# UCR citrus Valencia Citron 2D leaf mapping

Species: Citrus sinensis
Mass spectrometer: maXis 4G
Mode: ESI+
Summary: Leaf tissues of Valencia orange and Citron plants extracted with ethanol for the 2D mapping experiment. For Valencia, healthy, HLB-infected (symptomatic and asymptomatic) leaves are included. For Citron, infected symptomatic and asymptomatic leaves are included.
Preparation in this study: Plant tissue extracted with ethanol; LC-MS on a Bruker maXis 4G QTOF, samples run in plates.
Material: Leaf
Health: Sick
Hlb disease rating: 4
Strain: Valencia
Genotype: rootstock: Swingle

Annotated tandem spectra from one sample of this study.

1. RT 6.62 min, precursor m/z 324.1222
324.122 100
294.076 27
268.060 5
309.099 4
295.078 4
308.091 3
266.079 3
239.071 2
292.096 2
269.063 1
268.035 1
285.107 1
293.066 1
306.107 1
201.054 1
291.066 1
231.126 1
The ion is C19H18NO4+. Likely class: Quinolines and derivatives.
Peak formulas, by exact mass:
324.122 = precursor
308.091 = C18H14NO4+
294.076 = C17H12NO4+
292.096 = C18H14NO3+
268.060 = C15H10NO4+
266.079 = C16H12NO3+
239.071 = C15H11O3+

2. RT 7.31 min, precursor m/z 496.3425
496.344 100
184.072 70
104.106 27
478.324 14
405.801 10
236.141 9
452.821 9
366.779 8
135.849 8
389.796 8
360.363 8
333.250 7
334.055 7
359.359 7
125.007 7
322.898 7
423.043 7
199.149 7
Fragments are those of a lysophosphatidylcholine. Mass fits LPC 16:0, C24H50NO7P, as [M+H]+.
Peak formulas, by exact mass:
496.344 = precursor
236.141 = C10H23NO3P+
199.149 = C15H19+
184.072 = C5H15NO4P+
104.106 = C5H14NO+

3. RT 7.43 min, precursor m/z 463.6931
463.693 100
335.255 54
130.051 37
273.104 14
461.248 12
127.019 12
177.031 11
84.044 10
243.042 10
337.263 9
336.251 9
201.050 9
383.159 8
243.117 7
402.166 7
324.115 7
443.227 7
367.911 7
Not annotated.

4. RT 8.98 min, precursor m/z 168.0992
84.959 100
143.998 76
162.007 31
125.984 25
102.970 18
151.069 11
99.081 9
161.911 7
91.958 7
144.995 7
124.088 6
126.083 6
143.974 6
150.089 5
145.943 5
Not annotated.

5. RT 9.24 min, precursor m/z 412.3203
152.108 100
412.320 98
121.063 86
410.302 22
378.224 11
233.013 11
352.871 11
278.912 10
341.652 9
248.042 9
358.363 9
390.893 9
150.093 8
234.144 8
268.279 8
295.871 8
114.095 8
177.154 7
The ion is C27H42NO2+.
Peak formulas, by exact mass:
412.320 = precursor
152.108 = C9H14NO+
121.063 = C8H9O+

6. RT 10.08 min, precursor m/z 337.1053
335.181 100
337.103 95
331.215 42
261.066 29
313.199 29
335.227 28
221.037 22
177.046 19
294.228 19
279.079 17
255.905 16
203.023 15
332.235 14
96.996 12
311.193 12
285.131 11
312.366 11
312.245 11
Unknown.

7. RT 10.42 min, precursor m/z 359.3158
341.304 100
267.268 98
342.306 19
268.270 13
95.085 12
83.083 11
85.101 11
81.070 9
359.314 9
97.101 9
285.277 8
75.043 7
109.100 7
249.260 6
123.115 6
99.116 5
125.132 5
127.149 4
The ion is C21H43O4+. Likely class: Glycerolipids.
Peak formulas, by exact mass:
359.314 = precursor
341.304 = C21H41O3+
285.277 = C18H37O2+
267.268 = C18H35O+
125.132 = C9H17+
123.115 = C9H15+
109.100 = C8H13+
99.116 = C7H15+
97.101 = C7H13+
95.085 = C7H11+
85.101 = C6H13+
81.070 = C6H9+
75.043 = C3H7O2+

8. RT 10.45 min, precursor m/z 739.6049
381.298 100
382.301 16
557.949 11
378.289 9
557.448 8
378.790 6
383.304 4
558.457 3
The ion is C42H84NaO8+.

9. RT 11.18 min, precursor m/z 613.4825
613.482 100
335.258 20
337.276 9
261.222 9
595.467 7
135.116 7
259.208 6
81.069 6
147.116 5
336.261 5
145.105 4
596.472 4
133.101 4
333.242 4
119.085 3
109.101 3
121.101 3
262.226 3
Ion C39H65O5+, likely [M+H]+ of C39H64O5; structure open. Likely class: Glycerolipids.
Peak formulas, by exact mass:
613.482 = precursor
595.467 = C39H63O4+
337.276 = C21H37O3+
335.258 = C21H35O3+
333.242 = C21H33O3+
261.222 = C18H29O+
259.208 = C18H27O+
147.116 = C11H15+
135.116 = C10H15+
133.101 = C10H13+
121.101 = C9H13+
119.085 = C9H11+
109.101 = C8H13+
81.069 = C6H9+

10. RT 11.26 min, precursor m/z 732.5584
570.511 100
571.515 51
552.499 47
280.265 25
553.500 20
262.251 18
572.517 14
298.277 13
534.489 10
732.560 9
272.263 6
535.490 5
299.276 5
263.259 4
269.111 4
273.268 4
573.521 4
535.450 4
Ion C40H78NO10+, likely [M+H]+ of C40H77NO10; structure open. Likely class: Sphingolipids.
Peak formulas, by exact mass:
732.560 = precursor
570.511 = C34H68NO5+
552.499 = C34H66NO4+
535.490 = C38H63O+
534.489 = C34H64NO3+
299.276 = C22H35+
280.265 = C18H34NO+
262.251 = C18H32N+

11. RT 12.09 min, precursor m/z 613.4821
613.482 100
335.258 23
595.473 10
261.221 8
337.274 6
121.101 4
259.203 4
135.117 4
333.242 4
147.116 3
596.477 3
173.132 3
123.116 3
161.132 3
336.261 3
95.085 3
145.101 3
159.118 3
The ion is C39H65O5+. Likely class: Glycerolipids.
Peak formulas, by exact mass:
613.482 = precursor
595.473 = C39H63O4+
337.274 = C21H37O3+
335.258 = C21H35O3+
333.242 = C21H33O3+
261.221 = C18H29O+
173.132 = C13H17+
161.132 = C12H17+
159.118 = C12H15+
147.116 = C11H15+
145.101 = C11H13+
135.117 = C10H15+
123.116 = C9H15+
121.101 = C9H13+
95.085 = C7H11+

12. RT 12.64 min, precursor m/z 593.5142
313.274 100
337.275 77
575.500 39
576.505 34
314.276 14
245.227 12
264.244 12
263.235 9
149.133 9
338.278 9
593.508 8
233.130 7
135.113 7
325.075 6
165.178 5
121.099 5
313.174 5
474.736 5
Ion C37H69O5+, likely [M+H]+ of C37H68O5; structure open. Likely class: Glycerolipids.
Peak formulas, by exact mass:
593.508 = precursor
575.500 = C37H67O4+
337.275 = C21H37O3+
313.274 = C19H37O3+
263.235 = C18H31O+
245.227 = C18H29+
149.133 = C11H17+
